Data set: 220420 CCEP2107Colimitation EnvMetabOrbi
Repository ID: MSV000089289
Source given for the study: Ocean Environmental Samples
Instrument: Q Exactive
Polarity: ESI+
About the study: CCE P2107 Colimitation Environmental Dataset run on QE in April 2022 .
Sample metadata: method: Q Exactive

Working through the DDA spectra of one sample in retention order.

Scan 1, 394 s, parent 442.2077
410.269 = 0.463 | 407.170 = 0.313 C21H27O8+ (H2O + NH3 lost) | 393.154 = 0.177 C20H25O8+ (CH7NO lost) | 389.159 = 0.159 C21H25O7+ (2 H2O + NH3 lost) | 379.175 = 0.152 C20H27O7+ (CH5NO2 lost) | 375.144 = 0.217 C20H23O7+ (CH9NO2 lost) | 361.165 = 0.175 C20H25O6+ (CH7NO3 lost) | 347.149 = 0.232 C19H23O6+ (C2H9NO3 lost) | 329.139 = 0.201 C19H21O5+ | 215.167 = 1.000 C15H21N+• | 214.159 = 0.258 C15H20N+ | 200.143 = 0.374 C14H18N+ | 141.091 = 0.142 C8H13O2+ | 101.060 = 0.200 C5H9O2+
Ion formula C21H32NO9+; adduct and structure open. Confidence 0.91.

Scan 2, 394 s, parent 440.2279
423.205 = 0.419 | 423.155 = 0.518 | 405.192 = 1.000 C22H29O7+ (H2O + NH3 lost) | 405.153 = 0.715 | 391.138 = 0.382 | 387.181 = 0.657 C22H27O6+ (2 H2O + NH3 lost) | 377.198 = 0.380 | 377.159 = 0.396 C20H25O7+ (C2H9NO lost) | 373.166 = 0.444 C21H25O6+ (CH9NO2 lost) | 359.186 = 0.519 C21H27O5+ (CH7NO3 lost) | 345.171 = 0.447 C20H25O5+ (C2H9NO3 lost) | 345.133 = 0.467 C19H21O6+ (C3H13NO2 lost) | 327.160 = 0.526 C20H23O4+ | 299.164 = 0.394 C19H23O3+
Likely formula C22H30O8 ([M+NH4]+, ion C22H34NO8+). Confidence 0.92.

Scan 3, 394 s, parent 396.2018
396.203 = 0.230 precursor | 379.176 = 0.752 C20H27O7+ (NH3 lost) | 379.137 = 0.232 | 361.165 = 1.000 C20H25O6+ (H2O + NH3 lost) | 361.127 = 0.220 | 347.150 = 0.307 C19H23O6+ (CH7NO lost) | 343.154 = 0.451 C20H23O5+ (2 H2O + NH3 lost) | 333.170 = 0.420 C19H25O5+ (CH5NO2 lost) | 329.139 = 0.290 C19H21O5+ (CH9NO2 lost) | 319.155 = 0.258 C18H23O5+ (C2H7NO2 lost) | 315.159 = 0.506 C19H23O4+ (CH7NO3 lost) | 301.144 = 0.407 C18H21O4+ (C2H9NO3 lost) | 283.133 = 0.298 C18H19O3+ | 255.138 = 0.265 C17H19O2+
Likely formula C20H26O7 ([M+NH4]+, ion C20H30NO7+). Confidence 0.98.

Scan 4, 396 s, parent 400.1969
383.170 = 0.470 C19H27O8+ (NH3 lost) | 365.160 = 1.000 C19H25O7+ (H2O + NH3 lost) | 351.144 = 0.696 C18H23O7+ (CH7NO lost) | 347.149 = 0.452 C19H23O6+ (2 H2O + NH3 lost) | 337.165 = 0.509 C18H25O6+ (CH5NO2 lost) | 333.133 = 0.561 C18H21O6+ (CH9NO2 lost) | 323.149 = 0.340 C17H23O6+ (C2H7NO2 lost) | 319.154 = 0.567 C18H23O5+ (CH7NO3 lost) | 315.123 = 0.288 C18H19O5+ (CH11NO3 lost) | 305.139 = 0.701 C17H21O5+ (C2H9NO3 lost) | 287.128 = 0.610 C17H19O4+ | 273.112 = 0.339 C16H17O4+ | 259.133 = 0.465 C16H19O3+ | 245.118 = 0.393
Likely formula C19H26O8 ([M+NH4]+, ion C19H30NO8+). Confidence 0.96.

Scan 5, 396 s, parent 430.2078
395.170 = 1.000 C20H27O8+ (H2O + NH3 lost) | 381.155 = 0.871 C19H25O8+ (CH7NO lost) | 377.159 = 0.596 C20H25O7+ (2 H2O + NH3 lost) | 367.176 = 0.577 C19H27O7+ (CH5NO2 lost) | 363.144 = 0.889 C19H23O7+ (CH9NO2 lost) | 353.160 = 0.552 C18H25O7+ (C2H7NO2 lost) | 349.165 = 0.635 C19H25O6+ (CH7NO3 lost) | 345.133 = 0.539 C19H21O6+ (CH11NO3 lost) | 335.149 = 0.911 C18H23O6+ (C2H9NO3 lost) | 321.133 = 0.502 C17H21O6+ | 317.139 = 0.873 C18H21O5+ | 303.123 = 0.602 C17H19O5+ | 289.144 = 0.519 C17H21O4+ | 229.123 = 0.472 C15H17O2+
Likely formula C20H28O9 ([M+NH4]+, ion C20H32NO9+). Confidence 0.96.

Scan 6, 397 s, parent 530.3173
530.319 = 0.031 precursor | 161.081 = 0.043 C7H13O4+ | 133.086 = 0.034 | 127.076 = 0.241 C7H11O2+ | 117.055 = 0.413 C5H9O3+ | 115.076 = 1.000 C6H11O2+ | 89.060 = 0.046 C4H9O2+
Likely formula C23H44O12 ([M+NH4]+, ion C23H48NO12+). Likely class: Carboxylic acids and derivatives. Confidence 0.93.
Possible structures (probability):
C=COCCOCCOCCOCCOCCOCCOCCOCCOCCOCC(=O)OC as [M+NH4]+ 0.39
COC(=O)COCCOCCOCCOCCOCCOCCOCCOCCOCCOCCN as [M+H]+ 0.03
COC(=O)COCCOCCOCCOCCOCCOCCOCCOCC(=O)OC(C)(C)C as [M+NH4]+ 0.03
not listed 0.55

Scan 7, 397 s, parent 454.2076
437.178 = 0.584 | 419.211 = 0.562 | 419.170 = 1.000 C22H27O8+ (H2O + NH3 lost) | 405.152 = 0.474 | 401.197 = 0.514 | 401.158 = 0.416 | 391.175 = 0.538 C21H27O7+ (CH5NO2 lost) | 387.144 = 0.433 C21H23O7+ (CH9NO2 lost) | 377.160 = 0.366 C20H25O7+ (C2H7NO2 lost) | 373.165 = 0.441 C21H25O6+ (CH7NO3 lost) | 359.149 = 0.552 C20H23O6+ (C2H9NO3 lost) | 341.139 = 0.411 C20H21O5+ | 329.147 = 0.537 C15H23NO7+• | 313.144 = 0.396 C19H21O4+
Ion formula C22H32NO9+; adduct and structure open. Confidence 1.00.

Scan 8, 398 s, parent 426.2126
409.191 = 0.259 | 391.176 = 0.506 C21H27O7+ (H2O + NH3 lost) | 377.161 = 0.230 | 359.150 = 0.275 C20H23O6+ (CH9NO2 lost) | 345.171 = 0.244 C20H25O5+ (CH7NO3 lost) | 331.155 = 0.269 C19H23O5+ (C2H9NO3 lost) | 313.144 = 0.234 C19H21O4+ | 187.097 = 0.916 C9H15O4+ | 173.081 = 0.487 C8H13O4+ | 155.071 = 0.459 C8H11O3+ | 127.076 = 0.598 C7H11O2+ | 123.044 = 0.356 C7H7O2+ | 117.055 = 1.000 C5H9O3+ | 85.065 = 0.260 C5H9O+
Likely formula C21H28O8 ([M+NH4]+, ion C21H32NO8+). Confidence 0.97.

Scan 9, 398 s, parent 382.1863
365.198 = 0.464 | 365.161 = 1.000 C19H25O7+ (NH3 lost) | 347.187 = 0.690 | 347.150 = 0.906 C19H23O6+ (H2O + NH3 lost) | 333.134 = 0.361 C18H21O6+ (CH7NO lost) | 329.176 = 0.461 | 329.139 = 0.310 C19H21O5+ (2 H2O + NH3 lost) | 319.155 = 0.589 C18H23O5+ (CH5NO2 lost) | 305.139 = 0.321 C17H21O5+ (C2H7NO2 lost) | 301.181 = 0.310 | 301.144 = 0.453 C18H21O4+ (CH7NO3 lost) | 287.129 = 0.385 C17H19O4+ (C2H9NO3 lost) | 259.134 = 0.322 C16H19O3+ | 241.123 = 0.267 C16H17O2+
Likely formula C19H24O7 ([M+NH4]+, ion C19H28NO7+). Confidence 0.95.

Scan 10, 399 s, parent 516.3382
467.286 = 0.027 | 371.228 = 0.052 C16H35O9+ | 177.112 = 0.090 C8H17O4+ | 173.118 = 0.086 C9H17O3+ | 141.091 = 1.000 C8H13O2+ | 133.086 = 0.398 C6H13O3+ | 129.091 = 0.290 C7H13O2+ | 117.055 = 0.128 C5H9O3+ | 99.044 = 0.057 C5H7O2+ | 97.065 = 0.040 C6H9O+ | 89.060 = 0.553 C4H9O2+ | 87.044 = 0.056 C4H7O2+
Likely formula C23H46O11 ([M+NH4]+, ion C23H50NO11+). Confidence 0.96.
Possible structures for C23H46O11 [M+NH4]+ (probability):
C=CCOCCOCCOCCOCCOCCOCCOCCOCCOCCOCCO 0.18
not listed 0.82

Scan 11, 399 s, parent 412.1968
395.170 = 0.580 C20H27O8+ (NH3 lost) | 377.198 = 0.403 | 377.159 = 1.000 C20H25O7+ (H2O + NH3 lost) | 363.144 = 0.475 C19H23O7+ (CH7NO lost) | 359.186 = 0.336 | 359.149 = 0.448 C20H23O6+ (2 H2O + NH3 lost) | 349.165 = 0.452 C19H25O6+ (CH5NO2 lost) | 345.133 = 0.432 C19H21O6+ (CH9NO2 lost) | 331.154 = 0.478 C19H23O5+ (CH7NO3 lost) | 317.138 = 0.559 C18H21O5+ (C2H9NO3 lost) | 299.128 = 0.389 C18H19O4+ | 271.133 = 0.368 C17H19O3+ | 155.107 = 0.814 C9H15O2+ | 117.055 = 0.436 C5H9O3+
Likely formula C20H26O8 ([M+NH4]+, ion C20H30NO8+). Confidence 0.99.

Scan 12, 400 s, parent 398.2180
381.154 = 0.290 | 363.182 = 0.512 C20H27O6+ (H2O + NH3 lost) | 363.143 = 0.328 | 345.170 = 0.404 C20H25O5+ (2 H2O + NH3 lost) | 335.149 = 0.255 C18H23O6+ (C2H9NO lost) | 317.176 = 0.233 C19H25O4+ (CH7NO3 lost) | 317.139 = 0.193 C18H21O5+ (C2H11NO2 lost) | 303.160 = 0.298 C18H23O4+ (C2H9NO3 lost) | 303.124 = 0.233 C17H19O5+ (C3H13NO2 lost) | 163.076 = 0.215 C10H11O2+ | 135.081 = 0.454 C9H11O+ | 127.076 = 0.732 C7H11O2+ | 125.096 = 0.248 C8H13O+ | 117.055 = 1.000 C5H9O3+
Likely formula C20H28O7 ([M+NH4]+, ion C20H32NO7+). Confidence 0.96.

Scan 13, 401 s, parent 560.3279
560.332 = 0.034 precursor | 189.112 = 0.041 C9H17O4+ | 161.081 = 0.100 C7H13O4+ | 145.086 = 0.638 C7H13O3+ | 133.086 = 0.047 C6H13O3+ | 117.055 = 1.000 C5H9O3+ | 101.060 = 0.083 C5H9O2+ | 99.081 = 0.027 | 89.060 = 0.069 C4H9O2+
Likely formula C24H46O13 ([M+NH4]+, ion C24H50NO13+). Likely class: Carboxylic acids and derivatives. Confidence 0.95.
Possible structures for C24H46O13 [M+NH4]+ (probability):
CCOC(=O)CCOCCOCCOCCOCCOCCOCCOCCOCCOCC(=O)OC 0.37
COC(=O)CCOCCOCCOCCOCCOCCOCCOCCOCCOCCC(=O)OC 0.13
CCOC(=O)CCOCCOCCOCCOCCOCCOCCOCCOCCOCCC(=O)O 0.08
not listed 0.42

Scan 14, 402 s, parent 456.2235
421.189 = 0.405 | 407.176 = 0.203 | 403.174 = 0.273 | 389.160 = 0.249 C21H25O7+ (CH9NO2 lost) | 375.181 = 0.227 C21H27O6+ (CH7NO3 lost) | 371.149 = 0.201 C21H23O6+ (CH11NO3 lost) | 361.165 = 0.251 C20H25O6+ (C2H9NO3 lost) | 343.155 = 0.258 C20H23O5+ | 329.139 = 0.199 C19H21O5+ | 301.144 = 0.176 | 155.107 = 1.000 C9H15O2+ | 117.055 = 0.693 C5H9O3+ | 99.044 = 0.245 C5H7O2+ | 89.060 = 0.200 C4H9O2+
Likely formula C22H30O9 ([M+NH4]+, ion C22H34NO9+). Confidence 0.91.

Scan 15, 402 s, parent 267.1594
249.149 = 0.319 C15H21O3+ (H2O lost) | 235.097 = 0.270 | 209.117 = 0.783 C12H17O3+ (C3H6O lost) | 207.138 = 0.347 C13H19O2+ (C2H4O2 lost) | 191.107 = 0.435 C12H15O2+ (C3H8O2 lost) | 189.128 = 0.452 C13H17O+ (C2H6O3 lost) | 181.123 = 0.232 C11H17O2+ (C4H6O2 lost) | 173.096 = 0.495 C12H13O+ (C3H10O3 lost) | 161.133 = 0.229 C12H17+ | 145.101 = 0.296 C11H13+ | 121.101 = 0.292 C9H13+ | 111.044 = 1.000 C6H7O2+ | 109.101 = 0.666 C8H13+ | 93.070 = 0.299 C7H9+
Ion formula C15H23O4+; adduct and structure open. Confidence 1.00.

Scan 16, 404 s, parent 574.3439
161.081 = 0.049 C7H13O4+ | 133.086 = 0.050 C6H13O3+ | 127.076 = 0.219 C7H11O2+ | 117.055 = 0.469 C5H9O3+ | 115.076 = 1.000 C6H11O2+ | 101.060 = 0.149 C5H9O2+ | 89.060 = 0.073 C4H9O2+
Likely formula C25H48O13 ([M+NH4]+, ion C25H52NO13+). Likely class: Carboxylic acids and derivatives. Confidence 0.96.
Possible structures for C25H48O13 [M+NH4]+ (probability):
CCCC(=O)OCCOCCOCCOCCOCCOCCOCCOCCOCCOCC(=O)OC 0.06
CCCC(=O)OCCOCCOCCOCCOCCOCCOCCOCCOCCOCCC(=O)O 0.05
not listed 0.89

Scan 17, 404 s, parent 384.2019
367.176 = 0.647 C19H27O7+ (NH3 lost) | 367.137 = 0.263 | 349.165 = 1.000 C19H25O6+ (H2O + NH3 lost) | 335.150 = 0.453 C18H23O6+ (CH7NO lost) | 331.154 = 0.489 C19H23O5+ (2 H2O + NH3 lost) | 321.170 = 0.465 C18H25O5+ (CH5NO2 lost) | 317.139 = 0.428 C18H21O5+ (CH9NO2 lost) | 307.155 = 0.304 C17H23O5+ (C2H7NO2 lost) | 303.159 = 0.483 C18H23O4+ (CH7NO3 lost) | 289.144 = 0.452 C17H21O4+ (C2H9NO3 lost) | 271.133 = 0.375 C17H19O3+ | 243.139 = 0.333 C16H19O2+ | 229.123 = 0.291 | 117.055 = 0.279 C5H9O3+
Likely formula C19H26O7 ([M+NH4]+, ion C19H30NO7+). Confidence 0.97.

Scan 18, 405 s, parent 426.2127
409.189 = 0.536 | 391.175 = 1.000 C21H27O7+ (H2O + NH3 lost) | 377.160 = 0.595 C20H25O7+ (CH7NO lost) | 373.165 = 0.527 C21H25O6+ (2 H2O + NH3 lost) | 363.181 = 0.380 C20H27O6+ (CH5NO2 lost) | 359.149 = 0.774 C20H23O6+ (CH9NO2 lost) | 349.165 = 0.291 C19H25O6+ (C2H7NO2 lost) | 345.170 = 0.508 C20H25O5+ (CH7NO3 lost) | 341.139 = 0.268 C20H21O5+ (CH11NO3 lost) | 331.154 = 0.584 C19H23O5+ (C2H9NO3 lost) | 313.144 = 0.479 C19H21O4+ | 285.149 = 0.367 C18H21O3+ | 271.133 = 0.270 | 117.055 = 0.281 C5H9O3+
Likely formula C21H28O8 ([M+NH4]+, ion C21H32NO8+). Confidence 0.97.

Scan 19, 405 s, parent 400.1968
383.171 = 0.483 C19H27O8+ (NH3 lost) | 365.160 = 1.000 C19H25O7+ (H2O + NH3 lost) | 351.144 = 0.639 C18H23O7+ (CH7NO lost) | 347.149 = 0.429 C19H23O6+ (2 H2O + NH3 lost) | 337.165 = 0.431 C18H25O6+ (CH5NO2 lost) | 333.134 = 0.564 C18H21O6+ (CH9NO2 lost) | 323.149 = 0.370 C17H23O6+ (C2H7NO2 lost) | 319.154 = 0.446 C18H23O5+ (CH7NO3 lost) | 305.139 = 0.684 C17H21O5+ (C2H9NO3 lost) | 287.128 = 0.521 C17H19O4+ | 273.113 = 0.331 C16H17O4+ | 259.133 = 0.402 C16H19O3+ | 245.118 = 0.368 | 227.108 = 0.326
Likely formula C19H26O8 ([M+NH4]+, ion C19H30NO8+). Confidence 0.97.

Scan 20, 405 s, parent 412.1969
395.171 = 0.625 C20H27O8+ (NH3 lost) | 377.199 = 0.390 | 377.160 = 1.000 C20H25O7+ (H2O + NH3 lost) | 363.145 = 0.476 C19H23O7+ (CH7NO lost) | 359.187 = 0.360 | 359.149 = 0.357 C20H23O6+ (2 H2O + NH3 lost) | 349.166 = 0.437 C19H25O6+ (CH5NO2 lost) | 345.134 = 0.399 C19H21O6+ (CH9NO2 lost) | 335.150 = 0.287 C18H23O6+ (C2H7NO2 lost) | 331.155 = 0.459 C19H23O5+ (CH7NO3 lost) | 317.139 = 0.502 C18H21O5+ (C2H9NO3 lost) | 299.129 = 0.396 C18H19O4+ | 271.134 = 0.404 C17H19O3+ | 141.091 = 0.328 C8H13O2+
Likely formula C20H26O8 ([M+NH4]+, ion C20H30NO8+). Confidence 0.96.
